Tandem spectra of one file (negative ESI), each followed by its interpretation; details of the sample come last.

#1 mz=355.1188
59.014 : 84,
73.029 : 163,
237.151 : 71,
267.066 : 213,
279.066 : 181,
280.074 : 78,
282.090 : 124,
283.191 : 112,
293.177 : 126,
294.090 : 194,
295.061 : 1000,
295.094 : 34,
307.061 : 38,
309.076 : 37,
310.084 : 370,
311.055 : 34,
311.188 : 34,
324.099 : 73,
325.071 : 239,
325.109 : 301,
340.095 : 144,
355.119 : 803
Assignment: Fragments: 325.109 C19H17O5-, 325.071 C18H13O6-, 295.061 C17H11O5-, 267.066 C16H11O4-. Likely formula C20H20O6 ([M-H]-, ion C20H19O6-). Estimated probability 0.97. Collision energy 27.5.
Possible structures for C20H20O6 [M-H]- (probability): 31% Balanophonin, COc1cc(C2Oc3c(OC)cc(C=CC=O)cc3C2CO)ccc1O; 4% Vitedoin a, COc1cc(C2c3c(ccc(O)c3OC)C=C(C=O)C2CO)ccc1O; 4% COc1cc2c(cc1O)-c1c(OC)cc(C=CC=O)cc1C(CO)C2O; 61% not listed

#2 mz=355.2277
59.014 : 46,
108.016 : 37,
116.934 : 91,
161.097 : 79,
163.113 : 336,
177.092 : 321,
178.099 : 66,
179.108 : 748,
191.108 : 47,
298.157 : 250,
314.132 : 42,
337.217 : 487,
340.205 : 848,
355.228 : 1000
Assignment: Assigned ions: 337.217 C23H29O2-, 179.108 C11H15O2-, 163.113 C11H15O-. Likely formula C23H32O3 ([M-H]-, ion C23H31O3-). Estimated probability 0.96. Collision energy 27.5.

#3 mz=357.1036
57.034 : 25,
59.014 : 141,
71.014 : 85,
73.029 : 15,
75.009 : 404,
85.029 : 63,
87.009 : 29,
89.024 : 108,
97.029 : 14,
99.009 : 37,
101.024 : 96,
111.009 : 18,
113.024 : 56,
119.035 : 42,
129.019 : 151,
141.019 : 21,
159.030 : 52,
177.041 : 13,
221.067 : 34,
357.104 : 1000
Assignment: Fragment formulas: 129.019 C5H5O4-, 75.009 C2H3O3-, 59.014 C2H3O2-. [M-H]-, C12H22O12, O=C(O)C(O)C(O)C(OC1OC(CO)C(O)C(O)C1O)C(O)CO, Lactobionic acid [level 2] Isomers are not excluded. (Lipids and lipid-like molecules > Fatty Acyls). Collision energy 27.5.

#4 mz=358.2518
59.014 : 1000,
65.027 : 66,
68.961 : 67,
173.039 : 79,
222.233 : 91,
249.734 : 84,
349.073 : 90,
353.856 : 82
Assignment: Not annotated. Collision energy 27.5.

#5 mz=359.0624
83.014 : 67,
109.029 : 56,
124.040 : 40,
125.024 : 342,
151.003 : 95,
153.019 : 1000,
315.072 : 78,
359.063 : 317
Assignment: Fragments: 315.072 C13H15O9-, 153.019 C7H5O4-, 125.024 C6H5O3-. Likely formula C14H16O11 ([M-H]-, ion C14H15O11-). Estimated probability 0.98. Collision energy 27.5.
Possible structures for C14H16O11 [M-H]- (probability): 9% O=C(O)C(=O)c1c(O)cc(OC2OC(CO)C(O)C(O)C2O)cc1O (in silico); 4% O=C(O)C(=O)c1c(O)cc(O)cc1OC1OC(CO)C(O)C(O)C1O (in silico); 87% not listed

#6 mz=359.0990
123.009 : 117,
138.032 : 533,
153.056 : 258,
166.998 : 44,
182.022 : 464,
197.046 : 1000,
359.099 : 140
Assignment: Peaks explained: 197.046 C9H9O5-, 153.056 C8H9O3-. Likely formula C15H20O10 ([M-H]-, ion C15H19O10-). Estimated probability 0.99. Collision energy 27.5.

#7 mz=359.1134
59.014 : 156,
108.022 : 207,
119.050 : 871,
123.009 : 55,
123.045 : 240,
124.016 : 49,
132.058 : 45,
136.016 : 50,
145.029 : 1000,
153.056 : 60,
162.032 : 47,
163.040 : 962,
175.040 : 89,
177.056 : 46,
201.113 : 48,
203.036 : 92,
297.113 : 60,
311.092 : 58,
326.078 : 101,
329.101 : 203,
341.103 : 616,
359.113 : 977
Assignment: Fragment formulas: 341.103 C19H17O6-, 163.040 C9H7O3-, 145.029 C9H5O2-, 123.045 C7H7O2-, 119.050 C8H7O-, 59.014 C2H3O2-. Likely formula C19H20O7 ([M-H]-, ion C19H19O7-). Estimated probability 0.99. Collision energy 27.5.
Possible structures for C19H20O7 [M-H]- (probability): 12% COc1cc(C(O)C(CO)OC(=O)C=Cc2ccc(O)cc2)ccc1O (in silico); 11% Luzonial B, C=C(C=O)C1CC(OC(=O)C=Cc2ccc(O)cc2)C2(O)COC(O)C12; 5% COc1cc(C(O)C(O)COC(=O)C=Cc2ccc(O)cc2)ccc1O (in silico); 72% not listed

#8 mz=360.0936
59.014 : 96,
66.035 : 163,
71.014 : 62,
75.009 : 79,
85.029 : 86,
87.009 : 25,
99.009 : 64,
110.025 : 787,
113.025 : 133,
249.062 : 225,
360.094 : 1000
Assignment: Peaks explained: 249.062 C9H13O8-, 110.025 C5H4NO2-, 66.035 C4H4N-. Composition C14H18NO10-; not identified further. Likely class: Organooxygen compounds. Estimated probability 1.00. Collision energy 27.5.

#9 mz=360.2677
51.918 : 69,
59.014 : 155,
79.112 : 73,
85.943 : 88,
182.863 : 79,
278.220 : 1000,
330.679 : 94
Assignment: Unassigned. Collision energy 27.5.

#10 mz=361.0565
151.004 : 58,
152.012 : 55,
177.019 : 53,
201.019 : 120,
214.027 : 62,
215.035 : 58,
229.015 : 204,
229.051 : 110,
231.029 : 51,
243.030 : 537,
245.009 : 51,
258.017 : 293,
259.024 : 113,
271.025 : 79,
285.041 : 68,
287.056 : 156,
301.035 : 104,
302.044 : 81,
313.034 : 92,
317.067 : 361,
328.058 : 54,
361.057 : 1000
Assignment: Assigned ions: 317.067 C16H13O7-, 287.056 C15H11O6-, 243.030 C13H7O5-. Composition C17H13O9-; not identified further. Estimated probability 1.00. Collision energy 27.5.

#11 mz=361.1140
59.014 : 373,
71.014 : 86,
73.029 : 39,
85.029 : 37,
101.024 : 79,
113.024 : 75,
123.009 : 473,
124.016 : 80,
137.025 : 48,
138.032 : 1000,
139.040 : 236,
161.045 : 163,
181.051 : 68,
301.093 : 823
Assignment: Peaks explained: 301.093 C13H17O8-, 139.040 C7H7O3-, 59.014 C2H3O2-. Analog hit: 2-(3-hydroxy-5-methoxyphenoxy)-6-(hydroxymethyl)oxane-3,4,5-triol | COc1cc(O)cc(OC2OC(CO)C(O)C(O)C2O)c1 | [M+HCOO]- | delta +14.0157 | +CH2. Likely C14H20O8, observed as [M+HCOO]-. The scaffold is a hypothesis. Collision energy 27.5.

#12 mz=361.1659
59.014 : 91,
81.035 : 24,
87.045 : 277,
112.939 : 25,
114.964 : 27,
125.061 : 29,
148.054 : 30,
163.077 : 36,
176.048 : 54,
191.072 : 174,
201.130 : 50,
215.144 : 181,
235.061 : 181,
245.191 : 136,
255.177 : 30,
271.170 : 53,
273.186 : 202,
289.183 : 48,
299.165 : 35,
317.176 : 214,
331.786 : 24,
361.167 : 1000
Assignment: Fragments: 317.176 C19H25O4-, 273.186 C18H25O2-, 215.144 C15H19O-, 87.045 C4H7O2-. Likely formula C20H26O6 ([M-H]-, ion C20H25O6-). Estimated probability 0.99. Collision energy 27.5.
Possible structures for C20H26O6 [M-H]- (probability): 11% CCC(C)C=CC=CCCC=C(C)C(=O)C1=C(O)C(CC(=O)O)OC1=O; 6% CC12CC(CCCCC3CC4(C)C(=O)OC(=O)C34C)C1(C)C(=O)OC2=O; 4% CCCCCC1C2C(=O)OC(=O)C23CCC12C(=O)OC(=O)C2CC(C)C3 (in silico); 4% CC12C3CC4(C)OC(C5=CC(O)OC5=O)CC4(C)C1CCCC2C(=O)O3; 75% not listed

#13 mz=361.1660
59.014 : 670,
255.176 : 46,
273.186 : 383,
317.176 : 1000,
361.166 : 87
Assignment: Assigned ions: 317.176 C19H25O4-, 273.186 C18H25O2-, 255.176 C18H23O-, 59.014 C2H3O2-. Likely formula C20H26O6 ([M-H]-, ion C20H25O6-). Estimated probability 0.99. Collision energy 27.5.
Possible structures for C20H26O6 [M-H]- (probability): 26% Gibberellin A19, C=C1CC23CC1(O)CCC2C1(C=O)CCCC(C)(C(=O)O)C1C3C(=O)O; 12% gibberellin A25, C=C1CC23CC1CCC2C1(C(=O)O)CCCC(C)(C(=O)O)C1C3C(=O)O; 62% not listed

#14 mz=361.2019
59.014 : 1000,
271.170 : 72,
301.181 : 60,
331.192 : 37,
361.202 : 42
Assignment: Main product ions: 301.181 C19H25O3-, 271.170 C18H23O2-, 59.014 C2H3O2-. Composition C21H29O5-; not identified further. Estimated probability 1.00. Collision energy 27.5.

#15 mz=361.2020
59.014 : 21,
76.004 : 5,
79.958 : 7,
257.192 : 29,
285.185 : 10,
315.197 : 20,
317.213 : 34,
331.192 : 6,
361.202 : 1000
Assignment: Main product ions: 317.213 C20H29O3-, 257.192 C18H25O-. Composition C21H29O5-; not identified further. Estimated probability 0.99. Collision energy 27.5.

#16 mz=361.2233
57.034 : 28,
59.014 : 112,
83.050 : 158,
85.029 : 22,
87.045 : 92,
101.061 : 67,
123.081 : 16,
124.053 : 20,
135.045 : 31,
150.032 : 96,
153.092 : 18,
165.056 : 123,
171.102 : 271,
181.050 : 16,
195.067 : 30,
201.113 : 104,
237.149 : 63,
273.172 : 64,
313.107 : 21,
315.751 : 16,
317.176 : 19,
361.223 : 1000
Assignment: Fragments: 171.102 C9H15O3-, 165.056 C9H9O3-, 83.050 C5H7O-, 59.014 C2H3O2-. Likely formula C18H34O7 ([M-H]-, ion C18H33O7-). Estimated probability 0.92. Collision energy 27.5.

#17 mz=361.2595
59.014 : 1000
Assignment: Composition C19H37O6-; not identified further. Estimated probability 0.99. Collision energy 27.5.

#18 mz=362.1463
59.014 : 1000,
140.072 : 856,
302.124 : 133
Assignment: Main product ions: 302.124 C13H20NO7-, 140.072 C7H10NO2-, 59.014 C2H3O2-. Composition C15H24NO9-; not identified further. Estimated probability 0.95. Collision energy 27.5.

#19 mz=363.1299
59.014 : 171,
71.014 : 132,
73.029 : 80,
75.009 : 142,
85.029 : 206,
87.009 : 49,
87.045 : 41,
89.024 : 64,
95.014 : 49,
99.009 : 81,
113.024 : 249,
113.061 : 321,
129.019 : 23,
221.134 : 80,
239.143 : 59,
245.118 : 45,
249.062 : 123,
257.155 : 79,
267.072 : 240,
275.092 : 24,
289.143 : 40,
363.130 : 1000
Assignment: Likely formula C15H24O10 ([M-H]-, ion C15H23O10-). Estimated probability 0.96. Collision energy 27.5.

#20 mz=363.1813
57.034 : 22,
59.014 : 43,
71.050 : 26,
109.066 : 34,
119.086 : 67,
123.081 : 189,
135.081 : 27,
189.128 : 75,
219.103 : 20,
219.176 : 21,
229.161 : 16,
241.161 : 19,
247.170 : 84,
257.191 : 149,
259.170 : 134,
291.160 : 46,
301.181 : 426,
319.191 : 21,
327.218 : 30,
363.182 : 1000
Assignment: Assigned ions: 301.181 C19H25O3-, 257.191 C18H25O-, 123.081 C8H11O-. Likely formula C20H28O6 ([M-H]-, ion C20H27O6-). Estimated probability 0.97. Collision energy 27.5.
Possible structures for C20H28O6 [M-H]- (probability): 4% CC1=CC2OC(=O)CC3C(C)(CC(=O)O)C(C(C)(C)C(=O)O)CCC23C1; 3% Gibberellin A100, C=C1C(O)C23CC1(O)CCC2C1(C)CCCC(C)(C(=O)O)C1C3C(=O)O; 3% C=C1CC23CC1(O)CCC2C1(C)CC(O)CC(C)(C(=O)O)C1C3C(=O)O; 90% not listed

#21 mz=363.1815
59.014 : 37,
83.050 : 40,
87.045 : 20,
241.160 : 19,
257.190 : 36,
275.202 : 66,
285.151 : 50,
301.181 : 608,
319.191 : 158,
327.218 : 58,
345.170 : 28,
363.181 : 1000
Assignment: Peaks explained: 319.191 C19H27O4-, 301.181 C19H25O3-. Likely formula C20H28O6 ([M-H]-, ion C20H27O6-). Estimated probability 0.94. Collision energy 27.5.

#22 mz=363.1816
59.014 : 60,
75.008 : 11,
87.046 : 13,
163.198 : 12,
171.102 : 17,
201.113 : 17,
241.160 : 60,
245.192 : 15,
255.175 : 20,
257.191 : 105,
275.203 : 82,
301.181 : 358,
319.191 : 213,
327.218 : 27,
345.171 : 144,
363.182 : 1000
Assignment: Fragment formulas: 345.171 C20H25O5-, 319.191 C19H27O4-, 301.181 C19H25O3-. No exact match. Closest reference: Gibberellin A14, C=C1CC23CC1CCC2C1(C)CCC(O)C(C)(C(=O)O)C1C3C(=O)O ([M-H]- 347.1864), shifted by +15.9949 (+O). Ion C20H27O6-, neutral C20H28O6. Reads as an extra oxygen (hydroxylated or oxidized form). The formula is firmer than the structure. Collision energy 27.5.

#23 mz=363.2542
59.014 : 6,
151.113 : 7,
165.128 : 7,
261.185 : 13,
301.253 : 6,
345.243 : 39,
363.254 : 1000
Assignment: Assigned ions: 345.243 C22H33O3-, 261.185 C17H25O2-, 165.128 C11H17O-, 151.113 C10H15O-. Likely formula C22H36O4 ([M-H]-, ion C22H35O4-). Estimated probability 0.93. Collision energy 27.5.
Possible structures for C22H36O4 [M-H]- (probability): 18% 16,16-dimethyl Prostaglandin A1, CCCCC(C)(C)C(O)C=CC1C=CC(=O)C1CCCCCCC(=O)O; 82% not listed

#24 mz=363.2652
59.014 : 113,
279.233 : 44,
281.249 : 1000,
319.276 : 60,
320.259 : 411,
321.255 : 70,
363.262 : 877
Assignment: Not annotated. Collision energy 27.5.

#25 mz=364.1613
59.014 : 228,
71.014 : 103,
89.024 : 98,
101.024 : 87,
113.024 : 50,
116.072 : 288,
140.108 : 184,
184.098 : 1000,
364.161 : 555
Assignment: Composition C15H26NO9-; not identified further. Estimated probability 1.00. Collision energy 27.5.

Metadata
Species named by the depositors: Oryza sativa
Instrument: Q Exactive
Dataset: Reference metabolome of Oryza sativa, several tissues, redundant spectra removed
